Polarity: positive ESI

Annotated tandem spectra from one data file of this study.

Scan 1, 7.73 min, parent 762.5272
577.519 100 C37H69O4+ (C3H8NO6P lost)
184.073 64
185.077 15
578.522 7
86.096 6
186.078 6
95.085 5 C7H11+
81.070 3
125.000 3
352.286 3
83.086 2
109.101 2
Level 3: PS 34:1 | C40H76NO10P | [M+H]+. Sum composition; the individual chains are not resolved.

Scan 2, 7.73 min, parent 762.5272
577.519 100 C37H69O4+ (C3H8NO6P lost)
184.073 41
185.077 10
578.523 6
95.086 4 C7H11+
186.078 4
86.096 3
81.070 3
83.086 3
109.101 3
352.285 2
PS 34:1, C40H76NO10P, [M+H]+; phosphatidylserine by its class-specific fragments.

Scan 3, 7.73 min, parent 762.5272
577.519 100 C37H69O4+ (C3H8NO6P lost)
184.073 19
578.522 7
185.077 4
95.085 4 C7H11+
81.070 3
83.086 3
352.285 2
109.101 2
PS 34:1, C40H76NO10P, [M+H]+; phosphatidylserine by its class-specific fragments.

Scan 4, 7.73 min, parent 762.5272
577.519 100 C37H69O4+ (C3H8NO6P lost)
184.073 21
578.522 8
185.077 4
95.086 4
81.070 4
352.285 2
83.085 2
109.101 2
86.096 2
PS 34:1, C40H76NO10P, [M+H]+; phosphatidylserine by its class-specific fragments.

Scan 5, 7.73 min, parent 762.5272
577.519 100 C37H69O4+ (C3H8NO6P lost)
184.073 30
578.522 8
185.077 8
95.086 4
81.070 3
83.086 3
186.078 3
86.096 2
109.101 2
Level 3: PS 34:1 | C40H76NO10P | [M+H]+.

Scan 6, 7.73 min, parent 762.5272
577.519 100 C37H69O4+ (C3H8NO6P lost)
184.073 69
185.077 16
578.521 8
186.078 7
86.096 6
95.086 5 C7H11+
Lipid: PS 34:1 (C40H76NO10P, [M+H]+).

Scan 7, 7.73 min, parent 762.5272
577.519 100 C37H69O4+ (C3H8NO6P lost)
184.073 33
578.522 9
185.077 8
95.085 5 C7H11+
Level 3: PS 34:1 | C40H76NO10P | [M+H]+.

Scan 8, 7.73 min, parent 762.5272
577.519 100 C37H69O4+ (C3H8NO6P lost)
184.073 45
185.077 11
578.523 8
95.085 5 C7H11+
Fragments are those of a phosphatidylserine. Mass fits PS 34:1, C40H76NO10P, as [M+H]+.

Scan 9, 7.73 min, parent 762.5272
184.073 100 C5H15NO4P+
577.519 29 C37H69O4+ (C3H8NO6P lost)
185.077 23
186.078 8
86.096 8 C5H12N+
125.000 4
578.520 2
Ion C40H77NO10P+, likely [M+H]+ of C40H76NO10P; structure open. Class: Glycerophospholipids.

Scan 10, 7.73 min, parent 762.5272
184.073 100 C5H15NO4P+
185.077 22
577.519 20 C37H69O4+ (C3H8NO6P lost)
186.078 8
86.096 8 C5H12N+
125.000 4 C2H6O4P+
Ion C40H77NO10P+, likely [M+H]+ of C40H76NO10P; structure open. Class: Glycerophospholipids.

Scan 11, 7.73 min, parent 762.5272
184.074 100 C5H15NO4P+
185.077 23
577.519 15 C37H69O4+ (C3H8NO6P lost)
86.096 8 C5H12N+
186.078 8
125.000 4
Ion C40H77NO10P+, likely [M+H]+ of C40H76NO10P; structure open. Class: Glycerophospholipids.

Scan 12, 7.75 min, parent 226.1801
226.180 100 C13H24NO2+ (precursor)
173.133 38 C13H17+ (2 H2O + NH3 lost)
209.154 29 C13H21O2+ (NH3 lost)
81.070 27 C6H9+ (C7H15NO2 lost)
95.086 24 C7H11+ (C6H13NO2 lost)
191.143 17 C13H19O+ (H2O + NH3 lost)
107.086 17 C8H11+ (C5H13NO2 lost)
163.148 14 C12H19+ (CH5NO2 lost)
Ion formula C13H24NO2+; adduct and structure open.

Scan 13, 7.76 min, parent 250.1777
226.180 100 C13H24NO2+ (HNa lost)
228.196 74
209.154 40 C13H21O2+ (H4NNa lost)
244.191 22
227.183 14
229.199 10
250.178 7 C13H25NNaO2+ (precursor)
210.157 6
245.194 3
Ion C13H25NNaO2+, likely [M+Na]+ of C13H25NO2; structure open. This ion alone may not settle the call.

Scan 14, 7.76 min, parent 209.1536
209.154 100 C13H21O2+ (precursor)
95.086 32 C7H11+ (C6H10O2 lost)
81.070 31 C6H9+ (C7H12O2 lost)
173.133 22 C13H17+ (2 H2O lost)
191.143 13 C13H19O+ (H2O lost)
107.086 12 C8H11+ (C5H10O2 lost)
67.054 12 C5H7+ (C8H14O2 lost)
149.133 10 C11H17+ (C2H4O2 lost)
93.070 10 C7H9+ (C6H12O2 lost)
163.148 8 C12H19+ (CH2O2 lost)
131.086 7 C10H11+ (C3H10O2 lost)
109.101 6 C8H13+ (C5H8O2 lost)
Ion formula C13H21O2+; adduct and structure open.

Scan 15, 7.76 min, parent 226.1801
226.180 100 C13H24NO2+ (precursor)
173.133 44 C13H17+ (2 H2O + NH3 lost)
81.070 33 C6H9+ (C7H15NO2 lost)
95.086 32 C7H11+ (C6H13NO2 lost)
209.154 30 C13H21O2+ (NH3 lost)
107.086 21 C8H11+ (C5H13NO2 lost)
191.143 19 C13H19O+ (H2O + NH3 lost)
163.148 16 C12H19+ (CH5NO2 lost)
67.054 13 C5H7+ (C8H17NO2 lost)
93.070 12 C7H9+ (C6H15NO2 lost)
131.086 12 C10H11+ (C3H13NO2 lost)
208.170 10 C13H22NO+ (H2O lost)
83.086 9 C6H11+ (C7H13NO2 lost)
121.101 9 C9H13+ (C4H11NO2 lost)
149.133 7 C11H17+ (C2H7NO2 lost)
180.174 7 C12H22N+ (CH2O2 lost)
Ion formula C13H24NO2+; adduct and structure open.

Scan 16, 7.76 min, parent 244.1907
226.180 100 C13H24NO2+ (H2O lost)
228.196 71
209.154 40 C13H21O2+ (H2O + NH3 lost)
244.191 23 C13H26NO3+ (precursor)
227.183 14
229.199 11
210.157 6
Ion formula C13H26NO3+; adduct and structure open.

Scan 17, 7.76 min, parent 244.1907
244.191 100 C13H26NO3+ (precursor)
209.154 59 C13H21O2+ (H2O + NH3 lost)
226.180 50 C13H24NO2+ (H2O lost)
163.148 45 C12H19+ (CH7NO3 lost)
Ion formula C13H26NO3+; adduct and structure open.

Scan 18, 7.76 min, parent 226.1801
81.070 100 C6H9+ (C7H15NO2 lost)
95.086 77 C7H11+ (C6H13NO2 lost)
226.181 63 C13H24NO2+ (precursor)
173.133 55 C13H17+ (2 H2O + NH3 lost)
67.054 50 C5H7+ (C8H17NO2 lost)
107.085 47 C8H11+ (C5H13NO2 lost)
93.070 41 C7H9+ (C6H15NO2 lost)
79.054 39 C6H7+ (C7H17NO2 lost)
55.054 36 C4H7+ (C9H17NO2 lost)
131.086 31 C10H11+ (C3H13NO2 lost)
209.154 29 C13H21O2+ (NH3 lost)
83.086 27 C6H11+ (C7H13NO2 lost)
69.070 23 C5H9+ (C8H15NO2 lost)
163.148 20 C12H19+ (CH5NO2 lost)
121.101 19 C9H13+ (C4H11NO2 lost)
191.143 18 C13H19O+ (H2O + NH3 lost)
91.054 16 C7H7+ (C6H17NO2 lost)
97.065 14 C6H9O+ (C7H15NO lost)
180.175 12 C12H22N+ (CH2O2 lost)
105.070 11 C8H9+ (C5H15NO2 lost)
Ion formula C13H24NO2+; adduct and structure open.

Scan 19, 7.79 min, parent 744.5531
184.073 100 C5H15NO4P+
744.554 74 C41H79NO8P+ (precursor)
86.096 8 C5H12N+
125.000 4
603.535 3
Ion C41H79NO8P+, likely [M+H]+ of C41H78NO8P; structure open. Class: Glycerophospholipids.

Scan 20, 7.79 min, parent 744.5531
184.073 100 C5H15NO4P+
744.554 77 C41H79NO8P+ (precursor)
86.096 8 C5H12N+
125.000 4
603.534 3
Ion C41H79NO8P+, likely [M+H]+ of C41H78NO8P; structure open. Class: Glycerophospholipids.

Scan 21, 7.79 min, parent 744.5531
184.073 100 C5H15NO4P+
744.555 71 C41H79NO8P+ (precursor)
86.096 9 C5H12N+
575.504 9 C37H67O4+ (C4H12NO4P lost)
Ion C41H79NO8P+, likely [M+H]+ of C41H78NO8P; structure open. Class: Glycerophospholipids.

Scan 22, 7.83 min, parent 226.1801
226.181 100 C13H24NO2+ (precursor)
173.133 40 C13H17+ (2 H2O + NH3 lost)
81.070 28 C6H9+ (C7H15NO2 lost)
209.154 27 C13H21O2+ (NH3 lost)
95.086 27 C7H11+ (C6H13NO2 lost)
Ion formula C13H24NO2+; adduct and structure open.
